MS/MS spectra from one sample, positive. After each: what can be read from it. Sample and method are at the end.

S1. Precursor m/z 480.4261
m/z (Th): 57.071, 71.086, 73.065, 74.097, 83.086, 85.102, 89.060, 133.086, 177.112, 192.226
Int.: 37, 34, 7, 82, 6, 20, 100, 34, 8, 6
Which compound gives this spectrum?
Ion formula C26H58NO6+; adduct and structure open. Class: Organooxygen compounds. Retention time: 11.4 min.
Annotated peaks: 57.071: C4H9+ | 71.086: C5H11+ | 73.065: C4H9O+ | 83.086: C6H11+ | 85.102: C6H13+

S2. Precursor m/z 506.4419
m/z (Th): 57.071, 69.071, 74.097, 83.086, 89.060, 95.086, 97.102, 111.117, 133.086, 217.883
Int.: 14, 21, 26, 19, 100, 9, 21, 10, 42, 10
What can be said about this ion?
Ion formula C28H60NO6+; adduct and structure open. Class: Organooxygen compounds. Retention time: 11.4 min.
Annotated peaks: 57.071: C4H9+ | 69.071: C5H9+ | 83.086: C6H11+ | 95.086: C7H11+ | 97.102: C7H13+ | 111.117: C8H15+

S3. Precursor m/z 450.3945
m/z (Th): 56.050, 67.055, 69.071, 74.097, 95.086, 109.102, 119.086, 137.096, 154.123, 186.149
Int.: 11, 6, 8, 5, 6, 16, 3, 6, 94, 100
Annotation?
Ion formula C28H52NO3+; adduct and structure open. Class: Fatty Acyls. Retention time: 11.5 min.
Annotated peaks: 56.050: C3H6N+ | 67.055: C5H7+ | 69.071: C5H9+ | 74.097: C4H12N+ | 95.086: C7H11+ | 109.102: C8H13+ | 137.096: C9H13O+ | 154.123: C9H16NO+ | 186.149: C10H20NO2+

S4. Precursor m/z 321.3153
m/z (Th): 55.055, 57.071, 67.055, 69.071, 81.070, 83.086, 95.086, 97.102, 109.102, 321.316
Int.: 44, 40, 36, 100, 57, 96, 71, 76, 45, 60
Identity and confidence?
Ion formula C22H41O+; adduct and structure open. Class: Fatty Acyls. Retention time: 11.7 min.
Annotated peaks: 55.055: C4H7+ | 57.071: C4H9+ | 67.055: C5H7+ | 69.071: C5H9+ | 81.070: C6H9+ | 83.086: C6H11+ | 95.086: C7H11+ | 97.102: C7H13+ | 109.102: C8H13+ | 321.316: C22H41O+ precursor

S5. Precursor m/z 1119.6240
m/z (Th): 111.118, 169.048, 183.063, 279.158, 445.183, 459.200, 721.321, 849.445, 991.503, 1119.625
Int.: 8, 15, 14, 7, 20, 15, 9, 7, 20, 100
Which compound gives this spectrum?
Not annotated. Retention time: 11.9 min.

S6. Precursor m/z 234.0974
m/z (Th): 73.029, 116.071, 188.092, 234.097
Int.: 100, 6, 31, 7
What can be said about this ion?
Ion formula C9H16NO6+; adduct and structure open. Class: Carboxylic acids and derivatives. Retention time: 12.1 min.
Possible structures for C9H15NO6 [M+H]+ (probability): 2-[bis(2-formyloxyethyl)amino]ethyl formate, O=COCCN(CCOC=O)CCOC=O 42% | 3-[bis(2-formyloxyethyl)amino]propanoic acid, O=COCCN(CCOC=O)CCC(=O)O 5% | 3-[bis(2-carboxyethyl)amino]propanoic acid, O=C(O)CCN(CCC(=O)O)CCC(=O)O 4% | other 49%
Annotated peaks: 73.029: C3H5O2+ | 116.071: C5H10NO2+ | 188.092: C8H14NO4+ loss of CH2O2 | 234.097: C9H16NO6+ precursor

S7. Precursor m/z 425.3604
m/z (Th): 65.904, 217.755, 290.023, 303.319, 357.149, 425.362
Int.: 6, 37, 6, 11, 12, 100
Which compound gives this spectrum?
No annotation. Retention time: 12.2 min.

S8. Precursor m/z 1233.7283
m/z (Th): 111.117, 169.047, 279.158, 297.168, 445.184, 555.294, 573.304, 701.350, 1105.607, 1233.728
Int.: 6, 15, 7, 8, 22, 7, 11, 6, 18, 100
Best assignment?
No confident match or formula. Retention time: 12.6 min.

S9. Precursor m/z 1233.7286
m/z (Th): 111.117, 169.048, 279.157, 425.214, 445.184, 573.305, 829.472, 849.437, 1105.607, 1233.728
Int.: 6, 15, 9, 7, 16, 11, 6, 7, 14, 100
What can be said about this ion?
Not annotated. Retention time: 12.7 min.

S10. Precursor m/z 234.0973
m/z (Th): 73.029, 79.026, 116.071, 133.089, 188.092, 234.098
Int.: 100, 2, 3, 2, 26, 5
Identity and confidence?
Ion formula C9H16NO6+; adduct and structure open. Class: Carboxylic acids and derivatives. Retention time: 12.7 min.
Possible structures for C9H15NO6 [M+H]+ (probability): 2-[bis(2-formyloxyethyl)amino]ethyl formate, O=COCCN(CCOC=O)CCOC=O 42% | 3-[bis(2-formyloxyethyl)amino]propanoic acid, O=COCCN(CCOC=O)CCC(=O)O 5% | 3-[bis(2-carboxyethyl)amino]propanoic acid, O=C(O)CCN(CCC(=O)O)CCC(=O)O 4% | other 49%
Annotated peaks: 73.029: C3H5O2+ | 188.092: C8H14NO4+ loss of CH2O2 | 234.098: C9H16NO6+ precursor

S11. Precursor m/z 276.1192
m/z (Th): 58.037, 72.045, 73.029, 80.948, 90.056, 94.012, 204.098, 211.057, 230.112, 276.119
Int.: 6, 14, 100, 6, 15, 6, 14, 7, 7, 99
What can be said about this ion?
Ion formula C10H18N3O6+; adduct and structure open. Retention time: 12.8 min.
Annotated peaks: 72.045: C3H6NO+ | 73.029: C3H5O2+ | 90.056: C3H8NO2+ | 204.098: C7H14N3O4+ loss of C3H4O2 | 276.119: C10H18N3O6+ precursor

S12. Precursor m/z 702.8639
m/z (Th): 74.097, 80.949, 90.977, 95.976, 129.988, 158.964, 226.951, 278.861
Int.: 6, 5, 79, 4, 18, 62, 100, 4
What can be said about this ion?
Not annotated. Retention time: 13.1 min.

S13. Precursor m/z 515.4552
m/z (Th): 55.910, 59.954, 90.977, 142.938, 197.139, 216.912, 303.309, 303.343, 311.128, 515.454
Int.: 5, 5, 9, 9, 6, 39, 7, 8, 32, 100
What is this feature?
Unassigned. Retention time: 13.4 min.

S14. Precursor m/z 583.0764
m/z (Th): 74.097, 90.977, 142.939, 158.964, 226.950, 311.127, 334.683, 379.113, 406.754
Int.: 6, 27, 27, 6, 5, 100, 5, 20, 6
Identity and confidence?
Unknown. Retention time: 13.5 min.

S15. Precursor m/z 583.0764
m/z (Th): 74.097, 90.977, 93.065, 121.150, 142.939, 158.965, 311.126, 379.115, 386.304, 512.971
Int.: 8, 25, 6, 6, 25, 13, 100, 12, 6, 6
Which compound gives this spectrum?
Not annotated. Retention time: 13.6 min.

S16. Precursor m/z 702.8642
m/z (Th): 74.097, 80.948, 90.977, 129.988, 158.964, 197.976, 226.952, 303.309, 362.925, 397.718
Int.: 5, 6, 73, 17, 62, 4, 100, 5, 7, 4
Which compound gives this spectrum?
No annotation. Retention time: 13.6 min.

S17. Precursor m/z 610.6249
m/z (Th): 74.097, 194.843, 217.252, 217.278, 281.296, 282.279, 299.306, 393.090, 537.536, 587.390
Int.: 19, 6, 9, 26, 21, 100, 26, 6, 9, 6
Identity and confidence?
No confident match or formula. Retention time: 13.8 min.

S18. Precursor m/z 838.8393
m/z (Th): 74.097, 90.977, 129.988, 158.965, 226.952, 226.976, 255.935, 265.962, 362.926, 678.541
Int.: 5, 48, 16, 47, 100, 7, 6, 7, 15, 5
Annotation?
Not annotated. Retention time: 13.8 min.

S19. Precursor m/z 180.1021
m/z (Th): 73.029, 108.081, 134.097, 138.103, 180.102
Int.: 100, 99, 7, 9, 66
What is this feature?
Ion formula C10H14NO2+; adduct and structure open. Retention time: 13.9 min.
Possible structures for C10H13NO2 [M+H]+ (probability): 3-hydroxy-N-(4-methylphenyl)propanamide, Cc1ccc(NC(=O)CCO)cc1 7% | 5-(3-hydroxypropionyl)-2,3-dihydro-1H-pyrrolizine, O=C(CCO)c1ccc2n1CCC2 3% | other 90%
Annotated peaks: 73.029: C3H5O2+ | 108.081: C7H10N+ loss of C3H4O2 | 134.097: C9H12N+ loss of CH2O2 | 180.102: C10H14NO2+ precursor

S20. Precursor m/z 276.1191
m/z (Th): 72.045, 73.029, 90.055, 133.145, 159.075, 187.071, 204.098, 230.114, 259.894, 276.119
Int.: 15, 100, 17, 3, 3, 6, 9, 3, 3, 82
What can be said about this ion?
Ion formula C10H18N3O6+; adduct and structure open. Retention time: 13.9 min.
Annotated peaks: 72.045: C3H6NO+ | 73.029: C3H5O2+ | 90.055: C3H8NO2+ | 187.071: C7H11N2O4+ loss of C3H7NO2 | 204.098: C7H14N3O4+ loss of C3H4O2 | 276.119: C10H18N3O6+ precursor

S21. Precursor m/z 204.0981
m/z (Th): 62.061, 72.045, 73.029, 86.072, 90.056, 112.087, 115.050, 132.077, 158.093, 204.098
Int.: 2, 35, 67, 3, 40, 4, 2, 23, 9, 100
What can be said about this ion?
Tentative composition C7H14N3O4+. Retention time: 13.9 min.
Annotated peaks: 72.045: C3H6NO+ | 73.029: C3H5O2+ | 86.072: C3H8N3+ | 90.056: C3H8NO2+ | 112.087: C5H10N3+ loss of C2H4O4 | 132.077: C4H10N3O2+ loss of C3H4O2 | 158.093: C6H12N3O2+ loss of CH2O2 | 204.098: C7H14N3O4+ precursor

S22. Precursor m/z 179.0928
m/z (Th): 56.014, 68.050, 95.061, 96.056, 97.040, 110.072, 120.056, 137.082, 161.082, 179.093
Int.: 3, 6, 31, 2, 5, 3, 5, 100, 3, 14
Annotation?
Ion formula C8H11N4O+; adduct and structure open. Retention time: 14.1 min.
Annotated peaks: 68.050: C4H6N+ | 95.061: C5H7N2+ loss of C3H4N2O | 97.040: C4H5N2O+ loss of C4H6N2 | 120.056: C6H6N3+ loss of C2H5NO | 137.082: C6H9N4+ loss of C2H2O | 179.093: C8H11N4O+ precursor

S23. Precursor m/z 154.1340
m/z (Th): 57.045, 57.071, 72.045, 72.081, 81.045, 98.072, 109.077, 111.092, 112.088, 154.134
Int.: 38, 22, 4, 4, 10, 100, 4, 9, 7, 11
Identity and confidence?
Likely formula C8H15N3 ([M+H]+, ion C8H16N3+). Retention time: 14.1 min.
Annotated peaks: 57.045: C2H5N2+ loss of C6H11N | 57.071: C4H9+ loss of C4H7N3 | 72.081: C4H10N+ loss of C4H6N2 | 81.045: C4H5N2+ loss of C4H11N | 98.072: C4H8N3+ loss of C4H8 | 109.077: C6H9N2+ loss of C2H7N | 111.092: C6H11N2+ loss of C2H5N | 112.088: C5H10N3+ loss of C3H6 | 154.134: C8H16N3+ precursor

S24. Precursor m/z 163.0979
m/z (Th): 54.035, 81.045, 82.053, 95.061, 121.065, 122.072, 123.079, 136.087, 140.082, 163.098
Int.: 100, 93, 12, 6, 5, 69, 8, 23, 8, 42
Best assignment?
Ion formula C8H11N4+; adduct and structure open. Retention time: 14.1 min.
Annotated peaks: 54.035: C3H4N+ | 81.045: C4H5N2+ loss of C4H6N2 | 95.061: C5H7N2+ loss of C3H4N2 | 122.072: C6H8N3+ loss of C2H3N | 136.087: C7H10N3+ loss of HCN | 163.098: C8H11N4+ precursor

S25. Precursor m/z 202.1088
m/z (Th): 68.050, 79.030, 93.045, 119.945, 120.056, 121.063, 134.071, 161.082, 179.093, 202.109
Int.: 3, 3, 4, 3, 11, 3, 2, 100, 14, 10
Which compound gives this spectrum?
Ion formula C10H12N5+; adduct and structure open. Retention time: 14.1 min.
Annotated peaks: 93.045: C5H5N2+ | 120.056: C6H6N3+ loss of C4H6N2 | 161.082: C8H9N4+ loss of C2H3N | 202.109: C10H12N5+ precursor

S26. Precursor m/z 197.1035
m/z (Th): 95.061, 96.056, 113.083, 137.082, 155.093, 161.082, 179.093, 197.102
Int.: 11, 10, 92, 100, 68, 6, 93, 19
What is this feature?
Likely formula C8H12N4O2 ([M+H]+, ion C8H13N4O2+). Retention time: 14.1 min.
Annotated peaks: 95.061: C5H7N2+ | 96.056: C4H6N3+ | 113.083: C4H9N4+ loss of C4H4O2 | 137.082: C6H9N4+ loss of C2H4O2 | 155.093: C6H11N4O+ loss of C2H2O | 161.082: C8H9N4+ loss of 2 H2O | 179.093: C8H11N4O+ loss of H2O | 197.102: C8H13N4O2+ precursor

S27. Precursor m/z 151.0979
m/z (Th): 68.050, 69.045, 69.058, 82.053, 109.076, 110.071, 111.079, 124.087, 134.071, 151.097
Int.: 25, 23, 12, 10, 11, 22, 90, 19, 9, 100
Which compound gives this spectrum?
Ion formula C7H11N4+; adduct and structure open. Retention time: 14.1 min.
Annotated peaks: 68.050: C4H6N+ loss of C3H5N3 | 69.045: C3H5N2+ loss of C4H6N2 | 109.076: C6H9N2+ loss of CH2N2 | 110.071: C5H8N3+ loss of C2H3N | 124.087: C6H10N3+ loss of HCN | 151.097: C7H11N4+ precursor

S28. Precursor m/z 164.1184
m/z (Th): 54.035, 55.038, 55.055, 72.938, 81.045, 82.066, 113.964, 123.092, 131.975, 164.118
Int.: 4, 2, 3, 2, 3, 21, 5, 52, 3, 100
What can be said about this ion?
Ion formula C9H14N3+; adduct and structure open. Retention time: 14.1 min.
Annotated peaks: 54.035: C3H4N+ | 55.055: C4H7+ | 81.045: C4H5N2+ loss of C5H9N | 82.066: C5H8N+ loss of C4H6N2 | 123.092: C7H11N2+ loss of C2H3N | 164.118: C9H14N3+ precursor

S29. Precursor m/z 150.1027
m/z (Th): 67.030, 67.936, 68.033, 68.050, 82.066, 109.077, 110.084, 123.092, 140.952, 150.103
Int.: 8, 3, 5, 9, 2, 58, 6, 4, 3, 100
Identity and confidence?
Ion formula C8H12N3+; adduct and structure open. Retention time: 14.1 min.
Annotated peaks: 67.030: C3H3N2+ loss of C5H9N | 68.050: C4H6N+ loss of C4H6N2 | 109.077: C6H9N2+ loss of C2H3N | 123.092: C7H11N2+ loss of HCN | 150.103: C8H12N3+ precursor

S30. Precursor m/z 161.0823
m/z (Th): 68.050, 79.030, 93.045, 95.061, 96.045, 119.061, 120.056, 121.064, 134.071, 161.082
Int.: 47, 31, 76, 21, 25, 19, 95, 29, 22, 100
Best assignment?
Ion formula C8H9N4+; adduct and structure open. Retention time: 14.2 min.
Annotated peaks: 68.050: C4H6N+ loss of C4H3N3 | 79.030: C4H3N2+ loss of C4H6N2 | 93.045: C5H5N2+ loss of C3H4N2 | 95.061: C5H7N2+ loss of C3H2N2 | 119.061: C7H7N2+ loss of CH2N2 | 120.056: C6H6N3+ loss of C2H3N | 121.064: C6H7N3+• | 134.071: C7H8N3+ loss of HCN | 161.082: C8H9N4+ precursor

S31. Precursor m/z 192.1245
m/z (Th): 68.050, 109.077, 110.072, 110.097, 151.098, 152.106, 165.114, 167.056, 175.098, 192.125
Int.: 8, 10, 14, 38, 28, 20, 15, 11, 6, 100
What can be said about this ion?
Ion formula C9H14N5+; adduct and structure open. Retention time: 14.3 min.
Annotated peaks: 68.050: C4H6N+ | 109.077: C6H9N2+ loss of C3H5N3 | 110.072: C5H8N3+ loss of C4H6N2 | 110.097: C7H12N+ loss of C2H2N4 | 151.098: C7H11N4+ loss of C2H3N | 152.106: C7H12N4+• | 165.114: C8H13N4+ loss of HCN | 175.098: C9H11N4+ loss of NH3 | 192.125: C9H14N5+ precursor

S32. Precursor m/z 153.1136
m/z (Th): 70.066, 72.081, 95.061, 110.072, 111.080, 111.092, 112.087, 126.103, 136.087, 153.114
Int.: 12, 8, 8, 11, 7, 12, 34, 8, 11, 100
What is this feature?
Ion formula C7H13N4+; adduct and structure open. Retention time: 14.4 min.
Annotated peaks: 70.066: C4H8N+ loss of C3H5N3 | 72.081: C4H10N+ loss of C3H3N3 | 95.061: C5H7N2+ loss of C2H6N2 | 110.072: C5H8N3+ loss of C2H5N | 111.092: C6H11N2+ loss of CH2N2 | 112.087: C5H10N3+ loss of C2H3N | 126.103: C6H12N3+ loss of HCN | 136.087: C7H10N3+ loss of NH3 | 153.114: C7H13N4+ precursor

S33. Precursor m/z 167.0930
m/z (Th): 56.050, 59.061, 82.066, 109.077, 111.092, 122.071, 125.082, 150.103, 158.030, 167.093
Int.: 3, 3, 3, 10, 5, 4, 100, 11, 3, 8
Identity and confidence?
Likely formula C7H10N4O ([M+H]+, ion C7H11N4O+). Retention time: 14.4 min.
Annotated peaks: 109.077: C6H9N2+ loss of CH2N2O | 111.092: C6H11N2+ loss of CN2O | 122.071: C6H8N3+ loss of CH3NO | 125.082: C5H9N4+ loss of C2H2O | 167.093: C7H11N4O+ precursor

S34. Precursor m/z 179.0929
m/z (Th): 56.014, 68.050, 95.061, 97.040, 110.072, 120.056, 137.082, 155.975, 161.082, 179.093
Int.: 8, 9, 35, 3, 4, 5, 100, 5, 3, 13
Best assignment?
Ion formula C8H11N4O+; adduct and structure open. Retention time: 14.5 min.
Annotated peaks: 56.014: C2H2NO+ | 68.050: C4H6N+ | 95.061: C5H7N2+ loss of C3H4N2O | 120.056: C6H6N3+ loss of C2H5NO | 137.082: C6H9N4+ loss of C2H2O | 179.093: C8H11N4O+ precursor

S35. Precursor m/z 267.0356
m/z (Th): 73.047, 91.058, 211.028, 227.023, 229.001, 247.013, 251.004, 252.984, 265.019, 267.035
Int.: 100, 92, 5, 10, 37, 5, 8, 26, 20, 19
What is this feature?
Not annotated. Retention time: 14.6 min.

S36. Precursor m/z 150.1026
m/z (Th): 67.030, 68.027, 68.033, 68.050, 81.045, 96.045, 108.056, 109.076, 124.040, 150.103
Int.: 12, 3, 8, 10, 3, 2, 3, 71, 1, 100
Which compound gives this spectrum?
Ion formula C8H12N3+; adduct and structure open. Retention time: 14.7 min.
Annotated peaks: 67.030: C3H3N2+ loss of C5H9N | 68.050: C4H6N+ loss of C4H6N2 | 81.045: C4H5N2+ loss of C4H7N | 108.056: C5H6N3+ loss of C3H6 | 109.076: C6H9N2+ loss of C2H3N | 150.103: C8H12N3+ precursor

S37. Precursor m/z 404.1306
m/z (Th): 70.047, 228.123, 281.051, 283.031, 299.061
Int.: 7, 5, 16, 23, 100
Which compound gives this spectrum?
No annotation. Retention time: 14.7 min.

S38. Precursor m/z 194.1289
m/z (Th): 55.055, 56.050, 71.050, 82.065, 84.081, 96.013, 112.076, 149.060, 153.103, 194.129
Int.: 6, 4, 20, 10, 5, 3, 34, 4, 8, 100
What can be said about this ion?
Ion formula C10H16N3O+; adduct and structure open. Retention time: 14.8 min.
Annotated peaks: 55.055: C4H7+ | 56.050: C3H6N+ | 71.050: C4H7O+ | 82.065: C5H8N+ | 84.081: C5H10N+ | 112.076: C6H10NO+ loss of C4H6N2 | 153.103: C8H13N2O+ loss of C2H3N | 194.129: C10H16N3O+ precursor

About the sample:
Source given for the study: environmental samples
MS platform: Q Exactive HF
Study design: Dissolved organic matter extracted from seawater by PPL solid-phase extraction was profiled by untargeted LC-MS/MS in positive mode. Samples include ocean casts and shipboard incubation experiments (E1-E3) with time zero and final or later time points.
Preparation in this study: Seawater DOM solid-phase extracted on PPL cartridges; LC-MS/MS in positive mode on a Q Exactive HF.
Run details: setting: ocean cast 43; extract: PPL solid-phase extraction; material: seawater dissolved organic matter; method: LC-MS/MS positive mode, Q Exactive HF
Study: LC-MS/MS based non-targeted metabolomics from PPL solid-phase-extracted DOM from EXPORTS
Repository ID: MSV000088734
